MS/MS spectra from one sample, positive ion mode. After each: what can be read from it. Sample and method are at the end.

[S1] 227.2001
227.204; 459 C14H27O2+ precursor
209.192; 149
191.182; 224
177.020; 196
163.941; 108
135.118; 187
125.133; 90 C9H17+
123.118; 89 C9H15+
121.102; 176 C9H13+
111.117; 532 C8H15+
109.101; 327 C8H13+
97.102; 838 C7H13+
95.086; 471 C7H11+
90.977; 419
85.102; 233 C6H13+
84.961; 181
83.086; 1000 C6H11+
81.071; 237 C6H9+
Likely formula C14H26O2 ([M+H]+, ion C14H27O2+). Retention 390 s.
Ranked candidates: 0.22 delta-Tetradecalactone, CCCCCCCCCC1CCCC(=O)O1 as [M+H]+; 0.07 gamma-Tetradecalactone, CCCCCCCCCCC1CCC(=O)O1 as [M+H]+; 0.06 hydroxytetradecanoate, CCCCCCCCCCCC(O)CC(=O)O as [M+H-H2O]+; 0.65 not listed

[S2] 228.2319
228.232; 1000 C14H30NO+ precursor
175.149; 25
163.966; 25
163.942; 22
159.117; 17
148.088; 26
135.118; 26
133.102; 22
123.119; 17
121.102; 24 C9H13+
109.102; 66 C8H13+
97.102; 51 C7H13+
97.065; 16 C6H9O+
95.086; 95 C7H11+
85.102; 86 C6H13+
83.086; 91 C6H11+
81.071; 52 C6H9+
79.056; 15 C6H7+
The ion is C14H30NO+. Retention 421 s.

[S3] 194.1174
194.117; 1000 C11H16NO2+ precursor
177.164; 45
173.101; 30
139.113; 25 C9H15O+ (loss of C2HNO)
136.047; 41
135.044; 472 C8H7O2+ (loss of C3H9N)
131.976; 23
121.102; 33 C9H13+ (loss of C2H3NO2)
113.964; 33
107.086; 28 C8H11+ (loss of C3H5NO2)
107.051; 33 C7H7O+ (loss of C4H9NO)
97.102; 23 C7H13+ (loss of C4H3NO2)
97.066; 24 C6H9O+ (loss of C5H7NO)
95.086; 39 C7H11+ (loss of C4H5NO2)
93.070; 26 C7H9+
89.060; 60
83.086; 32 C6H11+
81.071; 23 C6H9+
The ion is C11H16NO2+. Retention 380 s.
Ranked candidates for C11H16NO2 [M]+: 0.09 (4-carboxyphenyl)methyl-trimethylazanium, C[N+](C)(C)Cc1ccc(C(=O)O)cc1; 0.05 C[N+](C)(C)CC(=O)c1ccc(O)cc1 (in silico); 0.86 not listed

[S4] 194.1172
194.117; 1000 C11H16NO2+ precursor
177.166; 30
136.047; 61
135.118; 16
135.044; 504 C8H7O2+ (loss of C3H9N)
133.088; 22
131.976; 23
121.102; 23 C9H13+ (loss of C2H3NO2)
113.964; 36
109.960; 18
109.103; 22 C8H13+ (loss of C3H3NO2)
107.051; 31
95.087; 26 C7H11+ (loss of C4H5NO2)
89.060; 65
83.087; 17
81.071; 23 C6H9+
The ion is C11H16NO2+. Retention 404 s.
Ranked candidates for C11H16NO2 [M]+: 0.09 (4-carboxyphenyl)methyl-trimethylazanium, C[N+](C)(C)Cc1ccc(C(=O)O)cc1; 0.05 C[N+](C)(C)CC(=O)c1ccc(O)cc1 (in silico); 0.86 not listed

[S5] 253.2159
235.205; 217
217.194; 243
195.138; 135
137.133; 156 C10H17+
135.117; 205 C10H15+
133.101; 133 C10H13+
123.117; 291 C9H15+
121.101; 189 C9H13+
119.086; 197 C9H11+
111.117; 139 C8H15+
109.101; 684 C8H13+
107.086; 155 C8H11+
97.102; 344 C7H13+
95.086; 1000 C7H11+
93.071; 137 C7H9+
85.066; 108 C5H9O+
83.086; 409 C6H11+
81.070; 755 C6H9+
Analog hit: FA 20:2 | [M+H]+ | delta -56.0626 | -C4H8. 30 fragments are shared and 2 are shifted. So [M+H]+ of C16H28O2. Reads as C4H8 fewer (shorter chain). The scaffold is a hypothesis. Retention 400 s.

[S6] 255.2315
219.210; 752
163.148; 456
153.129; 353
149.132; 643
139.112; 389 C9H15O+
135.117; 725 C10H15+
125.096; 452 C8H13O+
123.117; 436 C9H15+
121.101; 588 C9H13+
109.101; 596 C8H13+
107.086; 535 C8H11+
97.102; 834 C7H13+
97.065; 374 C6H9O+
95.086; 934 C7H11+
93.070; 414 C7H9+
85.102; 469 C6H13+
83.086; 1000 C6H11+
81.070; 963 C6H9+
The ion is C16H31O2+. Likely class: Fatty Acyls. Retention 373 s.

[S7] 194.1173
194.117; 1000 C11H16NO2+ precursor
177.164; 34
173.101; 31
136.049; 46
135.118; 18
135.044; 480 C8H7O2+ (loss of C3H9N)
131.974; 27
121.103; 18
113.964; 44
107.087; 17
107.049; 37 C7H7O+ (loss of C4H9NO)
95.087; 25 C7H11+ (loss of C4H5NO2)
93.071; 18
89.060; 58
81.071; 17
The ion is C11H16NO2+. Retention 387 s.
Ranked candidates for C11H16NO2 [M]+: 0.09 (4-carboxyphenyl)methyl-trimethylazanium, C[N+](C)(C)Cc1ccc(C(=O)O)cc1; 0.05 C[N+](C)(C)CC(=O)c1ccc(O)cc1 (in silico); 0.86 not listed

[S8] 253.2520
237.221; 182 C16H29O+ (loss of CH4)
219.214; 268
173.133; 190
149.132; 244
137.133; 230 C10H17+
135.117; 347 C10H15+
123.117; 462 C9H15+
121.101; 309 C9H13+
111.117; 216 C8H15+
109.101; 720 C8H13+
107.086; 258 C8H11+
97.102; 716 C7H13+
95.086; 1000 C7H11+
93.070; 238 C7H9+
85.102; 221 C6H13+
85.030; 196
83.086; 802 C6H11+
81.070; 864 C6H9+
The ion is C17H33O+. Retention 424 s.
Ranked candidates: 0.06 Methyl hexadecanoate, CCCCCCCCCCCCCCCC(=O)OC as [M+H-H2O]+; 0.06 FA 17:0, CCCCCCCCCCCCCCCCC(=O)O as [M+H-H2O]+; 0.05 heptadec-10-en-2-one, CCCCCCC=CCCCCCCCC(C)=O as [M+H]+; 0.04 4-hydroxyheptadecan-6-one, CCCCCCCCCCCC(=O)CC(O)CCC as [M+H-H2O]+; 0.79 not listed

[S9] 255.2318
250.938; 562
232.931; 642
219.210; 673
204.937; 404
195.138; 478
163.150; 426
149.132; 569
140.068; 500
135.117; 655 C10H15+
123.118; 396 C9H15+
121.101; 598 C9H13+
111.082; 443 C7H11O+
109.101; 769 C8H13+
107.086; 561 C8H11+
97.102; 706 C7H13+
95.086; 1000 C7H11+
83.086; 885 C6H11+
81.070; 773 C6H9+
The ion is C16H31O2+. Retention 379 s.

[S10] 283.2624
265.252; 452
247.242; 770
163.148; 471
149.132; 701 C11H17+
139.112; 424 C9H15O+
135.117; 790 C10H15+
125.096; 355 C8H13O+
121.101; 668 C9H13+
111.117; 356 C8H15+
109.101; 578 C8H13+
107.086; 526 C8H11+
97.102; 897 C7H13+
97.065; 432 C6H9O+
95.086; 808 C7H11+
93.070; 437 C7H9+
85.102; 578 C6H13+
83.086; 1000 C6H11+
81.070; 769 C6H9+
The ion is C18H35O2+. Retention 408 s.

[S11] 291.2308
291.232; 1000 C19H31O2+ precursor
274.225; 141
273.221; 482 C19H29O+ (loss of H2O)
256.213; 102
255.210; 329
233.193; 84
215.182; 87
199.148; 131
187.148; 99 C14H19+
149.134; 85 C11H17+
147.118; 93 C11H15+
135.118; 84 C10H15+
133.101; 107 C10H13+
123.117; 101 C9H15+
109.102; 130 C8H13+
95.086; 116 C7H11+
85.065; 163 C5H9O+
81.070; 128 C6H9+
The ion is C19H31O2+. Possibly formed in the source. Retention 400 s.

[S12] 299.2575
299.258; 351 C18H35O3+ precursor
263.236; 364
245.226; 433
161.132; 210 C12H17+
155.143; 440 C10H19O+
147.117; 212 C11H15+
141.127; 312 C9H17O+
133.101; 317 C10H13+
123.117; 422 C9H15+
121.101; 236 C9H13+
111.117; 404 C8H15+
109.101; 662 C8H13+
107.086; 251 C8H11+
97.102; 830 C7H13+
95.086; 1000 C7H11+
85.102; 277 C6H13+
83.086; 729 C6H11+
81.070; 954 C6H9+
The ion is C18H35O3+. Retention 428 s.

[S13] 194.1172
194.117; 1000 C11H16NO2+ precursor
177.167; 18
136.047; 50
135.044; 528 C8H7O2+ (loss of C3H9N)
131.976; 22
123.118; 18
113.964; 48
109.102; 25 C8H13+ (loss of C3H3NO2)
107.087; 16
107.049; 35 C7H7O+ (loss of C4H9NO)
89.060; 66
81.071; 17
The ion is C11H16NO2+. Retention 393 s.
Ranked candidates for C11H16NO2 [M]+: 0.09 (4-carboxyphenyl)methyl-trimethylazanium, C[N+](C)(C)Cc1ccc(C(=O)O)cc1; 0.05 C[N+](C)(C)CC(=O)c1ccc(O)cc1 (in silico); 0.86 not listed

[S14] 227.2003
209.190; 341
191.179; 891 C14H23+ (loss of 2 H2O)
149.134; 297 C11H17+ (loss of C3H10O2)
139.113; 252 C9H15O+ (loss of C5H12O)
135.117; 667
125.098; 232 C8H13O+
121.101; 688 C9H13+
111.117; 365 C8H15+
109.101; 683 C8H13+
107.086; 370 C8H11+
97.101; 860 C7H13+
97.066; 291 C6H9O+
95.086; 882 C7H11+
93.070; 451 C7H9+
90.977; 462
85.102; 298 C6H13+
83.086; 1000 C6H11+
81.070; 619 C6H9+
Likely formula C14H26O2 ([M+H]+, ion C14H27O2+). Retention 414 s.
Ranked candidates: 0.23 delta-Tetradecalactone, CCCCCCCCCC1CCCC(=O)O1 as [M+H]+; 0.07 gamma-Tetradecalactone, CCCCCCCCCCC1CCC(=O)O1 as [M+H]+; 0.06 hydroxytetradecanoate, CCCCCCCCCCCC(O)CC(=O)O as [M+H-H2O]+; 0.64 not listed

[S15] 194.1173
194.117; 1000 C11H16NO2+ precursor
153.115; 25
151.099; 29
136.088; 19
136.049; 52
135.118; 20 C10H15+ (loss of CHNO2)
135.044; 505 C8H7O2+ (loss of C3H9N)
131.976; 22
113.965; 24
111.093; 18
107.051; 25 C7H7O+ (loss of C4H9NO)
95.087; 17
89.060; 60
81.071; 19
The ion is C11H16NO2+. Retention 428 s.

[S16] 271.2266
271.227; 1000 C16H31O3+ precursor
235.205; 319
217.195; 462 C16H25+ (loss of 3 H2O)
207.213; 191
161.134; 178
147.117; 219 C11H15+
137.132; 199 C10H17+
135.118; 271 C10H15+
133.101; 204 C10H13+
123.117; 424 C9H15+
121.101; 339 C9H13+
111.117; 396 C8H15+
109.101; 791 C8H13+
97.102; 746 C7H13+
95.086; 979 C7H11+
85.065; 239 C5H9O+
83.086; 552 C6H11+
81.070; 672 C6H9+
Likely formula C16H30O3 ([M+H]+, ion C16H31O3+). Retention 371 s.

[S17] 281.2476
263.237; 397 C18H31O+ (loss of H2O)
245.226; 489 C18H29+ (loss of 2 H2O)
163.150; 246 C12H19+
149.133; 352 C11H17+
147.118; 257 C11H15+
135.117; 345 C10H15+
133.101; 375 C10H13+
123.117; 307 C9H15+
121.101; 360 C9H13+
119.086; 322 C9H11+
111.117; 448 C8H15+
109.101; 565 C8H13+
107.087; 254 C8H11+
97.102; 1000 C7H13+
95.086; 874 C7H11+
93.071; 258 C7H9+
83.086; 834 C6H11+
81.070; 604 C6H9+
The ion is C18H33O2+. Likely class: Fatty Acyls. Retention 384 s.

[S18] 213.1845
204.935; 213
195.176; 487
177.166; 547
176.940; 605
155.072; 495
149.943; 560
121.101; 703
111.118; 448 C8H15+
109.103; 366 C8H13+
107.087; 523 C8H11+
97.102; 1000 C7H13+
95.087; 512 C7H11+
93.071; 210 C7H9+
88.076; 892
87.045; 352 C4H7O2+
84.961; 529
83.086; 829 C6H11+
81.071; 478 C6H9+
The ion is C13H25O2+. Retention 385 s.

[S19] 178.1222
178.122; 1000 C11H16NO+ precursor
173.084; 26
172.955; 34
155.974; 57
137.082; 96
121.066; 38 C8H9O+ (loss of C3H7N)
120.054; 55
119.049; 427 C8H7O+ (loss of C3H9N)
91.055; 138 C7H7+ (loss of C4H9NO)
88.022; 65
81.071; 27 C6H9+ (loss of C5H7NO)
The ion is C11H16NO+. Retention 372 s.

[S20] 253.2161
217.195; 253
149.132; 182 C11H17+
137.133; 191 C10H17+
135.117; 273 C10H15+
133.101; 177 C10H13+
127.112; 607 C8H15O+
123.117; 344 C9H15+
121.101; 252 C9H13+
113.096; 211 C7H13O+
111.117; 215 C8H15+
109.101; 908 C8H13+
107.086; 263 C8H11+
97.102; 560 C7H13+
95.086; 1000 C7H11+
93.070; 245 C7H9+
85.102; 346 C6H13+
83.086; 536 C6H11+
81.070; 898 C6H9+
The ion is C16H29O2+. Likely class: Fatty Acyls. Retention 381 s.

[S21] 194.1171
194.117; 1000 C11H16NO2+ precursor
177.164; 39
136.049; 47
135.118; 27 C10H15+ (loss of CHNO2)
135.044; 511 C8H7O2+ (loss of C3H9N)
133.088; 23
131.976; 21
121.101; 42 C9H13+ (loss of C2H3NO2)
113.965; 32
109.960; 23
109.102; 24 C8H13+ (loss of C3H3NO2)
107.087; 28 C8H11+ (loss of C3H5NO2)
107.051; 32 C7H7O+ (loss of C4H9NO)
97.102; 19
95.086; 47 C7H11+ (loss of C4H5NO2)
89.060; 68
83.087; 22 C6H11+
81.071; 30 C6H9+
The ion is C11H16NO2+. Retention 416 s.
Ranked candidates for C11H16NO2 [M]+: 0.09 (4-carboxyphenyl)methyl-trimethylazanium, C[N+](C)(C)Cc1ccc(C(=O)O)cc1; 0.05 C[N+](C)(C)CC(=O)c1ccc(O)cc1 (in silico); 0.86 not listed

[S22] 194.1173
194.117; 1000 C11H16NO2+ precursor
177.166; 19
173.103; 30
164.096; 33
159.106; 24
150.100; 17
136.047; 52
135.044; 488 C8H7O2+ (loss of C3H9N)
131.976; 21
121.103; 17
113.964; 31
109.960; 21
109.102; 17
107.049; 32 C7H7O+ (loss of C4H9NO)
95.087; 20 C7H11+ (loss of C4H5NO2)
95.050; 17
89.060; 57
81.071; 22 C6H9+
The ion is C11H16NO2+. Retention 374 s.
Ranked candidates for C11H16NO2 [M]+: 0.09 (4-carboxyphenyl)methyl-trimethylazanium, C[N+](C)(C)Cc1ccc(C(=O)O)cc1; 0.05 C[N+](C)(C)CC(=O)c1ccc(O)cc1 (in silico); 0.86 not listed

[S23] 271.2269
235.205; 380
217.195; 576
207.213; 211
161.132; 223
147.117; 220 C11H15+
137.134; 229 C10H17+
135.117; 261 C10H15+
133.103; 309
123.117; 421 C9H15+
121.101; 235 C9H13+
119.087; 190 C9H11+
111.117; 259 C8H15+
109.101; 715 C8H13+
107.087; 209 C8H11+
97.101; 538 C7H13+
95.086; 1000 C7H11+
83.086; 506 C6H11+
81.070; 785 C6H9+
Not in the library, but it fragments like 8-hydroxy-8-(3-octyloxiran-2-yl)octanoic acid (CCCCCCCCC1OC1C(O)CCCCCCC(=O)O) offset by -44.0262 = -C2H4O. 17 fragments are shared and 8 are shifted. So [M+H]+ of C16H30O3. Treat the relationship as a lead only. Retention 389 s.

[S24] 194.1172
194.117; 1000 C11H16NO2+ precursor
177.164; 37
136.047; 47
135.118; 18
135.044; 542 C8H7O2+ (loss of C3H9N)
131.976; 17
121.101; 32 C9H13+ (loss of C2H3NO2)
113.964; 34
109.960; 17
109.102; 28 C8H13+ (loss of C3H3NO2)
107.050; 37 C7H7O+ (loss of C4H9NO)
97.066; 17
95.086; 38 C7H11+ (loss of C4H5NO2)
93.071; 17
89.060; 59
83.087; 20
81.070; 36 C6H9+
The ion is C11H16NO2+. Retention 410 s.
Ranked candidates for C11H16NO2 [M]+: 0.09 (4-carboxyphenyl)methyl-trimethylazanium, C[N+](C)(C)Cc1ccc(C(=O)O)cc1; 0.05 C[N+](C)(C)CC(=O)c1ccc(O)cc1 (in silico); 0.86 not listed

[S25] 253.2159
235.205; 209
217.195; 278
207.211; 152
195.138; 122
149.134; 106
137.132; 173 C10H17+
135.117; 186 C10H15+
133.101; 119 C10H13+
123.117; 330 C9H15+
121.101; 188 C9H13+
119.087; 95 C9H11+
111.117; 142 C8H15+
109.101; 654 C8H13+
107.086; 139 C8H11+
97.102; 338 C7H13+
95.086; 1000 C7H11+
83.086; 347 C6H11+
81.070; 686 C6H9+
The ion is C16H29O2+. Likely class: Fatty Acyls. Retention 393 s.

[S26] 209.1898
209.190; 1000 C14H25O+ precursor
192.104; 259
191.179; 513 C14H23+ (loss of H2O)
149.061; 217
135.118; 351 C10H15+ (loss of C4H10O)
121.103; 309
117.960; 366
109.103; 387 C8H13+
107.087; 260 C8H11+
103.076; 371
97.102; 249 C7H13+
95.086; 452 C7H11+
93.071; 243 C7H9+
89.061; 292
86.061; 234
85.102; 435 C6H13+
83.087; 254 C6H11+
81.070; 423 C6H9+
The ion is C14H25O+. Retention 416 s.

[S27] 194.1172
194.117; 1000 C11H16NO2+ precursor
177.166; 28
137.134; 20
136.047; 48
135.044; 501 C8H7O2+ (loss of C3H9N)
133.087; 21
131.975; 15
123.118; 23 C9H15+ (loss of C2HNO2)
113.964; 35
109.101; 50 C8H13+ (loss of C3H3NO2)
107.087; 24
107.051; 25
95.086; 42 C7H11+ (loss of C4H5NO2)
93.071; 20
89.060; 74
83.087; 20
81.071; 28 C6H9+
The ion is C11H16NO2+. Retention 398 s.
Ranked candidates for C11H16NO2 [M]+: 0.09 (4-carboxyphenyl)methyl-trimethylazanium, C[N+](C)(C)Cc1ccc(C(=O)O)cc1; 0.05 C[N+](C)(C)CC(=O)c1ccc(O)cc1 (in silico); 0.86 not listed

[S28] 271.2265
271.229; 472 C16H31O3+ precursor
235.205; 482
217.195; 663
161.133; 291
147.117; 292 C11H15+
137.133; 336 C10H17+
135.117; 320 C10H15+
133.102; 268 C10H13+
127.112; 784 C8H15O+
123.117; 356 C9H15+
121.101; 287 C9H13+
119.086; 259 C9H11+
111.117; 483 C8H15+
109.101; 740 C8H13+
97.102; 738 C7H13+
95.086; 1000 C7H11+
83.086; 574 C6H11+
81.070; 706 C6H9+
Likely formula C16H30O3 ([M+H]+, ion C16H31O3+). Retention 383 s.

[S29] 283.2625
265.252; 432
247.242; 750
163.148; 478
149.132; 694 C11H17+
139.112; 389 C9H15O+
135.117; 853 C10H15+
125.096; 380 C8H13O+
121.101; 752 C9H13+
111.081; 372 C7H11O+
109.101; 510 C8H13+
107.086; 542 C8H11+
97.102; 914 C7H13+
97.065; 423 C6H9O+
95.086; 860 C7H11+
93.070; 456 C7H9+
85.102; 656 C6H13+
83.086; 1000 C6H11+
81.070; 759 C6H9+
The ion is C18H35O2+. Retention 414 s.

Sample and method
Species: Homo sapiens
Instrument: Q Exactive
Preparation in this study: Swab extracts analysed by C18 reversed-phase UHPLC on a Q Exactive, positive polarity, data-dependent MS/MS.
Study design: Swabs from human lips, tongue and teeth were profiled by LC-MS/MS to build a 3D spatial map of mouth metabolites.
Method: C18 RP-UHPLC, Q Exactive, positive mode
Material: mouth swab
Title: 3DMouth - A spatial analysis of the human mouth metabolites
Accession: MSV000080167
